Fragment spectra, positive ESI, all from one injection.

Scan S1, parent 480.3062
95.091 | 7; 97.106 | 3; 98.989 | 6
107.090 | 3; 109.106 | 5; 121.104 | 3
135.119 | 5; 155.013 | 4; 216.063 | 3
265.251 | 8; 308.295 | 21 [C20H38NO+]; 309.296 | 5
339.287 | 100; 340.292 | 19
Call: Level 3: LPE 18:1 | C23H46NO7P | [M+H]+. Retention time: 401 s.

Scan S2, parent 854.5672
121.102 | 5; 133.093 | 16; 177.110 | 11
179.107 | 6 [C11H15O2+]; 184.074 | 100 [C5H15NO4P+]; 185.075 | 17
186.076 | 6; 191.127 | 10; 253.210 | 7
269.042 | 5 [C8H14O8P+]; 283.021 | 5; 283.121 | 5
337.219 | 5; 425.368 | 6
Call: phosphatidylcholine; PC 42:10; C50H80NO8P; [M+H]+. Retention time: 538 s.

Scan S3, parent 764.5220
184.075 | 100 [C5H15NO4P+]; 185.079 | 11; 186.080 | 2
191.131 | 2; 623.502 | 11; 624.503 | 6
762.610 | 4
Call: Composition C43H75NO8P+; not identified further. Retention time: 570 s.

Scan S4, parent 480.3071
93.072 | 5; 95.092 | 6; 97.106 | 8
107.088 | 6; 109.102 | 7 [C8H13+]; 121.104 | 18
135.118 | 19; 149.131 | 10; 247.237 | 5
248.246 | 6; 308.291 | 9; 339.288 | 100
340.293 | 26; 341.304 | 5 [C21H41O3+]
Call: Level 3: LPE 18:1 | C23H46NO7P | [M+H]+. Retention time: 397 s.

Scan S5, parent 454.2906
95.090 | 6; 97.107 | 2; 98.988 | 7
109.107 | 4; 123.121 | 2; 155.011 | 4
239.235 | 5; 282.279 | 27 [C18H36NO+]; 283.283 | 6
313.272 | 100; 314.277 | 27
Call: [M+H]+ of LPE 16:0, C21H44NO7P (rule-based lipid annotation). Retention time: 391 s.

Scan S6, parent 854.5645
89.066 | 6; 133.091 | 7; 145.113 | 7
147.104 | 15 [C10H13N+•]; 177.116 | 7; 184.074 | 100 [C5H15NO4P+]
185.078 | 9; 205.145 | 13 [C13H19NO+•]; 207.999 | 8
230.139 | 7 [C11H20NO4+]; 347.197 | 7 [C17H32O5P+]; 492.213 | 6
510.278 | 7 [C30H41NO4P+]; 784.583 | 9
Call: PC 42:10, C50H80NO8P, [M+H]+; phosphatidylcholine by its class-specific fragments. Retention time: 549 s.

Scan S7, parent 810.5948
146.984 | 65 [C4H4O4P+]; 184.075 | 100; 185.076 | 7
605.546 | 7; 625.518 | 20; 626.518 | 7
627.530 | 14; 628.532 | 8; 749.510 | 16
750.510 | 9; 751.518 | 22; 752.523 | 8
808.584 | 23; 810.596 | 27 [precursor]
Call: Composition C44H86NNaO8P+; not identified further. Likely class: Glycerophospholipids. Retention time: 525 s.

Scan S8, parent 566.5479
123.041 | 9; 155.111 | 9; 161.097 | 7
185.122 | 7; 193.084 | 9; 197.134 | 8
239.178 | 13; 251.159 | 7; 252.261 | 24
264.269 | 100 [C18H34N+]; 265.272 | 36; 267.120 | 7
282.278 | 34; 310.310 | 7 [C20H40NO+]
Call: Lipid: Cer 18:1;O2/18:0 (C36H71NO3, [M+H]+). Retention time: 591 s.

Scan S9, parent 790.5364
107.092 | 3; 120.970 | 6 [C2H2O4P+]; 164.012 | 14 [C4H7NO4P+]
184.074 | 100 [C5H15NO4P+]; 185.080 | 10; 339.282 | 3
605.546 | 4; 646.484 | 5; 647.500 | 7
649.523 | 13 [C43H69O4+]; 650.525 | 6; 651.523 | 3
745.476 | 5; 788.520 | 6
Call: Composition C45H77NO8P+; not identified further. Likely class: Glycerophospholipids. Retention time: 791 s.

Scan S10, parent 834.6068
337.251 | 9; 355.261 | 92; 356.265 | 24
357.267 | 3; 371.252 | 3; 373.272 | 100 [C24H37O3+]
374.276 | 25; 375.278 | 3; 389.268 | 3
391.282 | 19; 392.283 | 4; 426.320 | 54 [C24H44NO5+]
427.322 | 10; 431.275 | 17 [C33H35+]
Call: Composition C48H84NO10+; not identified further. Likely class: Steroids and steroid derivatives. Retention time: 300 s.

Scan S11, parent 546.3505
86.103 | 9; 104.114 | 11; 140.072 | 23
146.983 | 100 [C2H5NaO4P+]; 164.992 | 12 [C2H7NaO5P+]; 176.992 | 19 [C3H7NaO5P+]
184.075 | 98; 207.997 | 11; 285.281 | 9
341.301 | 87; 342.309 | 22; 343.312 | 9
487.278 | 67 [C23H45NaO7P+]; 488.280 | 14
Call: Composition C26H54NNaO7P+; not identified further. Likely class: Glycerophospholipids. Retention time: 429 s.

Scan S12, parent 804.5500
111.124 | 7; 146.982 | 27; 184.074 | 100 [C5H15NO4P+]
191.121 | 7; 353.263 | 7; 387.163 | 9
453.233 | 27; 471.343 | 6 [C23H52O7P+]; 621.485 | 19 [C34H70O7P+]
622.480 | 8 [C33H69NO7P+]; 745.482 | 22 [C43H70O8P+]; 746.482 | 11
749.506 | 7; 804.548 | 33 [precursor]
Call: Ion C46H79NO8P+, likely [M+H]+ of C46H78NO8P; structure open. Likely class: Glycerophospholipids. Retention time: 493 s.

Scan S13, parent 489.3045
86.102 | 16; 103.058 | 3; 116.075 | 19
120.085 | 46; 121.084 | 3; 199.180 | 3
227.179 | 3; 229.157 | 11 [C14H19N3+•]; 230.158 | 3
233.165 | 100 [C14H21N2O+]; 234.168 | 21; 261.160 | 24 [C15H21N2O2+]
262.167 | 4
Call: Composition C26H41N4O5+; not identified further. Likely class: Polypeptides. Retention time: 243 s.

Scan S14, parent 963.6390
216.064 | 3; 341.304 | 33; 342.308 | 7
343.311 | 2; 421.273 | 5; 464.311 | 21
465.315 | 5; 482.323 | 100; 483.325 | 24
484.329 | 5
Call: Composition C46H97N2O14P2+; not identified further. Likely class: Glycerophospholipids. Retention time: 430 s.

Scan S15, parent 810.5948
146.984 | 53 [C4H4O4P+]; 184.074 | 100; 605.550 | 6
606.556 | 3; 625.509 | 14; 626.523 | 6 [C35H74NNaO4P+]
627.529 | 14; 628.534 | 5; 749.510 | 11
750.511 | 4; 751.519 | 13; 752.526 | 4
808.581 | 15; 810.595 | 21 [precursor]
Call: Composition C44H86NNaO8P+; not identified further. Likely class: Glycerophospholipids. Retention time: 533 s.

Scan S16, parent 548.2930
104.110 | 23; 146.984 | 6 [C4H4O4P+]; 176.993 | 6 [C3H7NaO5P+]
184.074 | 100; 185.078 | 7; 195.002 | 11
207.999 | 14 [C3H8NNaO6P+]; 341.304 | 21 [C21H41O3+]; 342.307 | 7
443.254 | 7; 461.263 | 39; 462.262 | 11
487.281 | 26 [C23H45NaO7P+]; 488.283 | 8
Call: Composition C24H48NNaO9P+; not identified further. Retention time: 447 s.

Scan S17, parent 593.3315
180.103 | 48; 181.107 | 6; 273.160 | 2
301.154 | 100 [C17H21N2O3+]; 302.157 | 17; 303.160 | 2
462.270 | 2
Call: Composition C33H45N4O6+; not identified further. Likely class: Tetrapyrroles and derivatives. Retention time: 429 s.

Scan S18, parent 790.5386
120.970 | 5; 164.007 | 11; 184.074 | 100 [C5H15NO4P+]
185.077 | 12; 310.923 | 3; 605.544 | 5
647.499 | 4; 648.497 | 3; 649.514 | 9
650.520 | 3; 745.474 | 3; 788.518 | 3
788.612 | 7; 790.528 | 4
Call: Composition C45H77NO8P+; not identified further. Likely class: Glycerophospholipids. Retention time: 792 s.

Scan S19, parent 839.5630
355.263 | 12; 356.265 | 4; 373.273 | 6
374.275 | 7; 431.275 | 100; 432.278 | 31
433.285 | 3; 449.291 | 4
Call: Composition C48H80NaO10+; not identified further. Likely class: Steroids and steroid derivatives. Retention time: 303 s.

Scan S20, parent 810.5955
86.099 | 4; 146.985 | 37 [C4H4O4P+]; 184.074 | 100
185.075 | 8; 603.534 | 5; 625.517 | 8
626.518 | 4; 627.525 | 8; 628.531 | 5 [C38H71NNaO4+]
749.509 | 7; 750.510 | 3; 751.520 | 9
808.582 | 11; 810.592 | 13 [precursor]
Call: Composition C44H86NNaO8P+; not identified further. Likely class: Glycerophospholipids. Retention time: 536 s.

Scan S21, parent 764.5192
120.968 | 3; 164.011 | 10 [C4H7NO4P+]; 184.075 | 100 [C5H15NO4P+]
185.080 | 7; 339.289 | 7 [C21H39O3+]; 385.272 | 3
599.502 | 4; 621.483 | 7; 623.500 | 9
624.508 | 3; 625.516 | 10; 627.538 | 3
719.462 | 4; 762.499 | 4
Call: Composition C43H75NO8P+; not identified further. Likely class: Glycerophospholipids. Retention time: 791 s.

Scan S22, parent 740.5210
91.062 | 9; 95.090 | 9; 157.103 | 8
177.128 | 7 [C12H17O+]; 203.181 | 9; 239.230 | 8
269.226 | 6 [C20H29+]; 313.269 | 55; 314.273 | 15
330.274 | 11; 481.262 | 10; 599.426 | 7
599.504 | 100 [C39H67O4+]; 600.507 | 45
Call: PE 36:4, C41H74NO8P, [M+H]+; phosphatidylethanolamine by its class-specific fragments. Retention time: 789 s.

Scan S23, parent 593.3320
180.103 | 54 [C10H14NO2+]; 181.105 | 3; 199.149 | 2
208.068 | 2; 273.162 | 3; 301.153 | 100 [C14H23NO6+•]
302.156 | 20; 303.164 | 10 [C21H21NO+•]; 304.171 | 3
337.249 | 6 [C19H33N2O3+]; 462.268 | 11 [C32H34N2O+•]; 463.273 | 2
466.234 | 5 [C26H32N3O5+]; 467.236 | 3
Call: Ion C33H45N4O6+, likely [M+H]+ of C33H44N4O6; structure open. Likely class: Tetrapyrroles and derivatives. Retention time: 432 s.
Possible structures for C33H44N4O6 [M+H]+ (probability): Urobilinogen, CCC1=C(C)C(Cc2[nH]c(Cc3[nH]c(CC4NC(=O)C(C)=C4CC)c(C)c3CCC(=O)O)c(CCC(=O)O)c2C)NC1=O 0.45; other 0.55

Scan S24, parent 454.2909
67.062 | 10; 85.102 | 11 [C6H13+]; 95.091 | 44
109.103 | 13; 123.116 | 13 [C9H15+]; 131.090 | 12
145.104 | 10; 155.017 | 10; 239.238 | 9 [C16H31O+]
257.244 | 27; 282.276 | 13; 313.272 | 100
314.275 | 19; 415.281 | 15 [C19H44O7P+]
Call: lysophosphatidylethanolamine; LPE 16:0; C21H44NO7P; [M+H]+. Retention time: 387 s.

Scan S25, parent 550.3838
86.100 | 2; 104.111 | 25; 125.005 | 3
176.995 | 2; 184.074 | 100 [C5H15NO4P+]; 185.078 | 5
195.004 | 5; 208.000 | 8 [C5H7NO6P+]; 258.109 | 2
341.302 | 13; 342.306 | 5; 461.262 | 12
462.262 | 5; 550.386 | 6 [precursor]
Call: [M+H]+ of LPC 20:1, C28H56NO7P. Retention time: 444 s.

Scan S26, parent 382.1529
129.105 | 5; 134.095 | 5; 157.110 | 6
163.094 | 4; 165.026 | 6; 182.050 | 100 [C6H8N5S+]
184.045 | 14; 187.077 | 6; 194.050 | 16 [C7H8N5S+]
196.049 | 8; 228.132 | 4; 241.152 | 5
245.057 | 5 [C12H9N2O4+]; 250.112 | 24 [C11H16N5S+]
Call: Ion C16H24N5O4S+, likely [M+H]+ of C16H23N5O4S; structure open. Likely class: Purine nucleosides. Retention time: 289 s.
Possible structures for C16H23N5O4S [M+H]+ (probability): CSc1nc(NCC=C(C)C)c2ncn(C3OC(CO)C(O)C3O)c2n1 0.44; C=C(C)CCNc1nc(SC)nc2c1ncn2C1OC(CO)C(O)C1O 0.05; other 0.51

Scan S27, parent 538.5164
97.101 | 4; 237.105 | 7; 249.103 | 4
251.126 | 4; 252.268 | 15; 253.270 | 3
254.244 | 3; 264.269 | 100 [C18H34N+]; 265.272 | 24
273.147 | 4; 282.278 | 20 [C18H36NO+]; 283.284 | 5
289.063 | 3; 521.537 | 5
Call: Head-group and chain ions give ceramide: Cer 18:1;O2/16:0, C34H67NO3, [M+H]+. Retention time: 720 s.

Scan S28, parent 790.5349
95.090 | 7; 164.009 | 10; 179.069 | 6
184.074 | 100 [C5H15NO4P+]; 185.077 | 12; 221.177 | 6
226.947 | 7; 262.115 | 6; 262.162 | 6
506.261 | 6; 647.518 | 7 [C40H72O4P+]; 650.515 | 6
747.484 | 6; 788.598 | 10
Call: Composition C45H77NO8P+; not identified further. Likely class: Glycerophospholipids. Retention time: 617 s.

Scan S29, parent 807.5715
357.277 | 8 [C22H38NaO2+]; 358.279 | 7; 359.284 | 2
415.280 | 100 [C24H40NaO4+]; 416.283 | 25; 417.288 | 3
433.291 | 18; 434.294 | 4
Call: Composition C48H80NaO8+; not identified further. Likely class: Steroids and steroid derivatives. Retention time: 371 s.

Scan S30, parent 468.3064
86.101 | 6; 104.112 | 19; 125.003 | 13
184.075 | 100 [C5H15NO4P+]; 185.078 | 5; 285.240 | 4
468.307 | 2 [precursor]
Call: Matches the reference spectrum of LPC 14:0: C22H46NO7P, ion [M+H]+. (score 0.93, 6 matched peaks). Retention time: 361 s.

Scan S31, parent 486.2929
145.998 | 8 [C2H6NNaO3P+]; 159.090 | 8; 176.994 | 95 [C3H7NaO5P+]
178.001 | 11; 184.074 | 7; 186.086 | 9
195.001 | 12; 313.274 | 22 [C19H37O3+]; 363.290 | 18
425.243 | 8 [C21H39NaO5P+]; 443.254 | 100 [C21H41NaO6P+]; 444.263 | 24
483.352 | 9; 484.297 | 8
Call: Composition C23H46NNaO6P+; not identified further. Likely class: Glycerophospholipids. Retention time: 411 s.

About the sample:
Organism or sample type: Mus musculus
Acquired on: maXis 4G
Study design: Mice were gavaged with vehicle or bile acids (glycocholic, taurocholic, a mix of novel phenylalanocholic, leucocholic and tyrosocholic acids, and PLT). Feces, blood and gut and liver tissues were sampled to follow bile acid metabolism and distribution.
This injection: treatment: glycocholic acid gavage; extract: methanol-water (7:3); material: caecum
Title: Bile acids gavage experiment
MassIVE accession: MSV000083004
